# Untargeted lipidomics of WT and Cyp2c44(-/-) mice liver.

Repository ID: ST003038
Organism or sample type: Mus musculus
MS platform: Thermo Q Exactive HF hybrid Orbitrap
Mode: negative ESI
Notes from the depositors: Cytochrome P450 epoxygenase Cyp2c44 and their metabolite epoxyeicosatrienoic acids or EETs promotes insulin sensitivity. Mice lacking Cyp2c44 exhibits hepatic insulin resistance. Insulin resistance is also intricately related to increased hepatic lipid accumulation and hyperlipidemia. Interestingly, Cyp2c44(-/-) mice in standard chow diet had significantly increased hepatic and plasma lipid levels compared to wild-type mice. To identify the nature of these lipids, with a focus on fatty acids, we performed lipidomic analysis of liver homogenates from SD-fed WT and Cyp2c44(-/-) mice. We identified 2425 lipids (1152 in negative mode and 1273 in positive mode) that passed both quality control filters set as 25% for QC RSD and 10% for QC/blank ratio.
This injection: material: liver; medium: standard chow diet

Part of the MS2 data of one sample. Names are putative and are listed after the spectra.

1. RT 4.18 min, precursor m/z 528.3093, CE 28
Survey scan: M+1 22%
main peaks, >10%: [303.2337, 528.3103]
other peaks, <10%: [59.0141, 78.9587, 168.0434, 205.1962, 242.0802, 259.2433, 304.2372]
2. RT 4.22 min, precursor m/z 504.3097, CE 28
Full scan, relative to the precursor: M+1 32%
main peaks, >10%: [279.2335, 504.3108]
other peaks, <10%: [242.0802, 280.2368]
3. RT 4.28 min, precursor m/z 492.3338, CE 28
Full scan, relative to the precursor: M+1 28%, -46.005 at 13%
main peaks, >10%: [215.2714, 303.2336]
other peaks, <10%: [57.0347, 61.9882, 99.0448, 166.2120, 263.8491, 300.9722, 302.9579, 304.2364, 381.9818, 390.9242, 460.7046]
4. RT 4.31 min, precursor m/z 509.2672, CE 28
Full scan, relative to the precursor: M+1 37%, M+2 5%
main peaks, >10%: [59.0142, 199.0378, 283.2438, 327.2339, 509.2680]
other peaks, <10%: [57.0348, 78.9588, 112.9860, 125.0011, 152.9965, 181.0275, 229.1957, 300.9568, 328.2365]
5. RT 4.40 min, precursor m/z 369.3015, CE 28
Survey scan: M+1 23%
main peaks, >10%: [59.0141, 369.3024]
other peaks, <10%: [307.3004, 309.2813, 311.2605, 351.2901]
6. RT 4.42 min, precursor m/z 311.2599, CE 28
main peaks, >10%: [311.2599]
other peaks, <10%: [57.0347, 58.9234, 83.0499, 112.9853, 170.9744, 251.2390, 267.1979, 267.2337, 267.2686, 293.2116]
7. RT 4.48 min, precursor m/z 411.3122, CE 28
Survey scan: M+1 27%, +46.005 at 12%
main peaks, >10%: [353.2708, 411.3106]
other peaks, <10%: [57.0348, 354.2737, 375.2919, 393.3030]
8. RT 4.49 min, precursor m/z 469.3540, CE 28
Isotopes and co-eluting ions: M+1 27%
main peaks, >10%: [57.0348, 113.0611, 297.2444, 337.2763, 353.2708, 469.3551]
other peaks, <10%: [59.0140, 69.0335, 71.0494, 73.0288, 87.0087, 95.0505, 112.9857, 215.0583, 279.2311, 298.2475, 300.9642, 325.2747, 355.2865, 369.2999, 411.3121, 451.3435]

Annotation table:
1 (528.3093): Ion C27H47NO7P-, likely [M-H]- of C27H48NO7P; structure open. Likely class: Glycerophospholipids. Confidence 0.99.
Annotated peaks: 242.0802 C7H17NO6P- | 259.2433 C19H31- | 303.2337 C20H31O2- | 528.3103 precursor
2 (504.3097): Ion C25H47NO7P-, likely [M-H]- of C25H48NO7P; structure open. Likely class: Glycerophospholipids.
Annotated peaks: 279.2335 C18H31O2- | 504.3108 precursor
Possible structures for C25H48NO7P [M-H]- (probability): CCCCCC=CCC=CCCCCCCCC(=O)OCC(O)COP(=O)(O)OCCN(C)C (in silico) (13%) | CCCCCC=CCC=CCCCCCCCC(=O)OC(CO)COP(=O)(O)OCCN(C)C (13%) | something else (74%)
3 (492.3338): Ion formula C28H46NO6-; adduct and structure open. Confidence 0.91.
Annotated peaks: 57.0347 C3H5O- | 99.0448 C5H7O2- | 303.2336 C20H31O2-
4 (509.2672): Ion C27H42O7P-; neutral C27H43O7P, RDBE 7; structure open.
Annotated peaks: 59.0142 C2H3O2- | 78.9588 O3P- | 125.0011 C2H6O4P- | 199.0378 C5H12O6P- | 229.1957 C17H25- | 283.2438 C21H31- | 327.2339 C22H31O2- | 509.2680 precursor
5 (369.3015): Ion C22H41O4-, likely [M-H]- of C22H42O4; structure open. Confidence 0.99.
Annotated peaks: 59.0141 C2H3O2- | 351.2901 C22H39O3- (H2O lost) | 369.3024 precursor
Possible structures for C22H42O4 [M-H]- (probability): CCCCC(C)(C)C(O)CCC1CCCC1CCCCC(O)CC(=O)O (10%) | 2-(3,5-dimethyl-5-pentadecyldioxolan-3-yl)acetic acid, CCCCCCCCCCCCCCCC1(C)CC(C)(CC(=O)O)OO1 (4%) | something else (86%)
6 (311.2599): Ion formula C19H35O3-; adduct and structure open. Confidence 0.94.
Annotated peaks: 57.0347 C3H5O- | 83.0499 C5H7O- | 251.2390 C17H31O- (C2H4O2 lost) | 267.1979 C16H27O3- (C3H8 lost) | 267.2337 C17H31O2- (C2H4O lost) | 267.2686 C18H35O- (CO2 lost) | 311.2599 precursor
7 (411.3122): Ion formula C24H43O5-; adduct and structure open. Confidence 1.00.
Annotated peaks: 353.2708 C21H37O4- (C3H6O lost) | 393.3030 C24H41O4- (H2O lost) | 411.3106 precursor
8 (469.3540): Ion C27H49O6-, likely [M-H]- of C27H50O6; structure open. Confidence 0.96.
Annotated peaks: 57.0348 C3H5O- | 59.0140 C2H3O2- | 71.0494 C4H7O- | 73.0288 C3H5O2- | 87.0087 C3H3O3- | 95.0505 C6H7O- | 113.0611 C6H9O2- | 297.2444 C18H33O3- | 337.2763 C21H37O3- | 353.2708 C21H37O4- | 355.2865 C21H39O4- | 411.3121 C24H43O5- (C3H6O lost) | 451.3435 C27H47O5- (H2O lost) | 469.3551 precursor
